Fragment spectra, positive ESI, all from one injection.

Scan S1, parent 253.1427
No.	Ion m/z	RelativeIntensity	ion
1	81.0703	18	C6H9+
2	101.0601	18	C5H9O2+
3	119.0858	22	C9H11+
4	147.1168	20	C11H15+
5	161.0957	19	C11H13O+
6	163.0747	100	C10H11O2+
7	171.1167	22	C13H15+
8	175.1119	20	C12H15O+
9	179.0694	28	C10H11O3+
10	189.1275	24	C13H17O+
11	207.1012	19	C12H15O3+
12	217.1227	33	C14H17O2+
13	235.1325	22	C14H19O3+
14	235.1694	21
ID: C14H21O4+; most likely C14H20O4 as [M+H]+. No structure assigned. Confidence 0.96. Eluted at 459 s.

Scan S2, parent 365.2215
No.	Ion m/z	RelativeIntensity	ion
1	72.0813	3
2	81.0700	2
3	159.1174	3
4	171.1490	2
5	241.1585	3
6	283.1700	2
7	290.1767	16	C20H22N2+•
8	296.1519	8
9	305.2002	100	C21H25N2+
10	306.2030	16
11	347.1830	3
12	365.2246	17	precursor
ID: Composition C23H29N2O2+; not identified further. Confidence 0.99. Eluted at 457 s.

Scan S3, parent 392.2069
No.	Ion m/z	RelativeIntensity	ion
1	86.0967	8
2	110.0713	7	C5H8N3+ histidine immonium
3	120.0807	7
4	130.0647	6	C9H8N+
5	149.0230	29
6	159.0910	5	C10H11N2+
7	167.0932	5	C7H11N4O+
8	195.0872	57	C8H11N4O2+
9	198.1273	31	C14H16N+
10	224.1179	10	C14H14N3+
11	324.1441	100	C17H18N5O2+ (*C12CC3C(=O)NC(Cc4cnc[nH]4)C(=O)N3C1Nc1ccccc12)
12	325.1466	16
13	336.1432	10
14	392.2069	7	precursor
ID: Putatively Roquefortine D (C22H25N5O2, [M+H]+): C=CC(C)(C)C12CC3C(=O)NC(Cc4cnc[nH]4)C(=O)N3C1Nc1ccccc12. Compound class: Organoheterocyclic compounds / Indoles and derivatives. Eluted at 455 s.

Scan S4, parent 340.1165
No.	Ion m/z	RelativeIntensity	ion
1	137.0591	8	C8H9O2+
2	235.0746	60	C16H11O2+
3	236.0779	6
4	238.0933	3
5	240.1096	3
6	251.0699	3	C16H11O3+
7	252.0771	9	C16H12O3+•
8	265.0857	36	C17H13O3+
9	266.0888	4
10	277.1091	31	C18H15NO2+•
11	322.1068	13	C19H16NO4+
12	322.2490	3
13	323.1122	6
14	340.1161	100	precursor
ID: Ion formula probably C19H18NO5+. Confidence 0.82. Eluted at 454 s.

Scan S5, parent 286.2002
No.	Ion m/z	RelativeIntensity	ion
1	69.0705	21	C5H9+
2	85.0288	42	C4H5O2+
3	133.1014	19	C10H13+
4	145.1012	20	C11H13+
5	157.1004	29	C12H13+
6	159.1164	65	C12H15+
7	187.1478	60	C14H19+
8	205.1227	20	C13H17O2+
9	205.1582	54	C14H21O+
10	217.0745	24
11	223.1683	37	C14H23O2+
12	233.1173	22
13	233.1529	100	C15H21O2+
14	251.1633	56	C15H23O3+
ID: C15H28NO4+; most likely C15H24O4 as [M+NH4]+. No structure assigned. Confidence 0.99. Eluted at 456 s.

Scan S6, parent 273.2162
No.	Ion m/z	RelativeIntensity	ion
1	69.0704	7	C5H9+
2	86.0968	100	C5H12N+
3	87.1002	4
4	95.0857	6	C7H11+
5	105.0704	4	C8H9+
6	107.0858	5	C8H11+
7	119.0859	4
8	149.0598	5	C9H9O2+
9	160.1328	55	C8H18NO2+
10	165.0910	5
11	167.1064	4
12	211.0961	7
13	221.0814	4
14	239.0912	5
ID: C14H29N2O3+; most likely C14H28N2O3 as [M+H]+. No structure assigned. Class: Carboxylic acids and derivatives. Confidence 0.94. Eluted at 451 s.

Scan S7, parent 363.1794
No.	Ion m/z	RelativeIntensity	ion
1	81.0702	16	C6H9+
2	85.0649	15	C5H9O+
3	95.0857	16	C7H11+
4	107.0855	16	C8H11+
5	133.1011	14	C10H13+
6	137.0596	17	C8H9O2+
7	161.0957	14	C11H13O+
8	163.0753	13	C10H11O2+
9	163.1112	13	C11H15O+
10	195.1011	13	C11H15O3+
11	281.1526	100	C19H21O2+
12	299.1635	47	C19H23O3+
13	345.1688	39	C20H25O5+
14	363.1811	45	precursor
ID: C20H27O6+; most likely C20H26O6 as [M+H]+. No structure assigned. Confidence 0.84. Eluted at 462 s.

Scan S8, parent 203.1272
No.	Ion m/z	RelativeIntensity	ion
1	79.0549	18	C6H7+
2	81.0703	21	C6H9+
3	87.0444	24	C4H7O2+
4	93.0702	34	C7H9+
5	95.0858	29	C7H11+
6	107.0858	36	C8H11+
7	109.1014	25	C8H13+
8	121.1011	100	C9H13+
9	139.1113	76	C9H15O+
10	149.0961	21	C10H13O+
11	157.0487	18
12	157.1221	21	C9H17O2+
13	167.1061	54	C10H15O2+
14	185.1171	34	C10H17O3+
ID: C10H19O4+; most likely C10H18O4 as [M+H]+. No structure assigned. Confidence 0.94. Eluted at 461 s.
Ranked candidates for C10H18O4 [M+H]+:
Sebacic acid, O=C(O)CCCCCCCCC(=O)O (14%)
something else (86%)

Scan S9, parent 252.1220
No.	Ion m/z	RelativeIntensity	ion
1	59.0498	24	C3H7O+
2	95.0856	3
3	107.0859	3
4	125.0960	4	C8H13O+
5	145.0643	7	C10H9O+
6	149.0228	17	C8H5O3+
7	161.0957	3
8	163.0749	100	C10H11O2+
9	164.0780	6
10	175.1115	3
11	216.1021	3
12	217.1435	3
13	234.1119	7	C13H16NO3+
14	235.1327	3
ID: Composition C13H18NO4+; not identified further. Confidence 0.98. Eluted at 451 s.

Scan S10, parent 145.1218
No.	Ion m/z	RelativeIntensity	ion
1	67.0548	25	C5H7+
2	69.0703	9	C5H9+
3	71.0497	4	C4H7O+
4	81.0701	11	C6H9+
5	83.0860	2
6	85.0289	5
7	100.1122	12
8	103.9557	11
9	104.0088	3
10	109.1013	100	C8H13+
11	110.1048	6
12	117.0697	4
13	121.9657	10
14	122.0190	14
ID: C8H17O2+; most likely C8H16O2 as [M+H]+. No structure assigned. Confidence 0.96. Eluted at 453 s.

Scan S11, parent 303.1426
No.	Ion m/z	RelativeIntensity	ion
1	69.0704	85	C5H9+
2	95.0860	11	C7H11+
3	111.1169	100	C8H15+
4	119.0860	25	C9H11+
5	149.0596	35	C9H9O2+
6	165.0910	21	C10H13O2+
7	193.0495	36
8	193.0853	45	C11H13O3+
9	195.1022	10	C11H15O3+
10	203.1072	10	C13H15O2+
11	211.0959	17	C11H15O4+
12	249.1119	29	C14H17O4+
13	267.1237	10
14	285.1340	11	C14H21O6+
ID: C14H23O7+; most likely C14H22O7 as [M+H]+. No structure assigned. Confidence 0.79. Eluted at 451 s.

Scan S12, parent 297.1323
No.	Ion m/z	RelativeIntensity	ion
1	59.0499	10	C3H7O+
2	81.0341	8	C5H5O+
3	83.0496	100	C5H7O+
4	93.0704	9	C7H9+
5	95.0495	46	C6H7O+
6	114.0913	15
7	117.0547	12	C5H9O3+
8	121.0647	18	C8H9O+
9	139.0751	43	C8H11O2+
10	149.0230	14	C8H5O3+
11	157.0856	16	C8H13O3+
12	163.0751	12	C10H11O2+
13	261.1119	12	C15H17O4+
14	279.1226	16	C15H19O5+
ID: C15H21O6+; most likely C15H20O6 as [M+H]+. No structure assigned. Confidence 0.97. Eluted at 454 s.

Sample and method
The study covers: Bacteria, Fungi
MS platform: Q Exactive Plus
Setting: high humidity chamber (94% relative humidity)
Material: building material coupon swab
Title: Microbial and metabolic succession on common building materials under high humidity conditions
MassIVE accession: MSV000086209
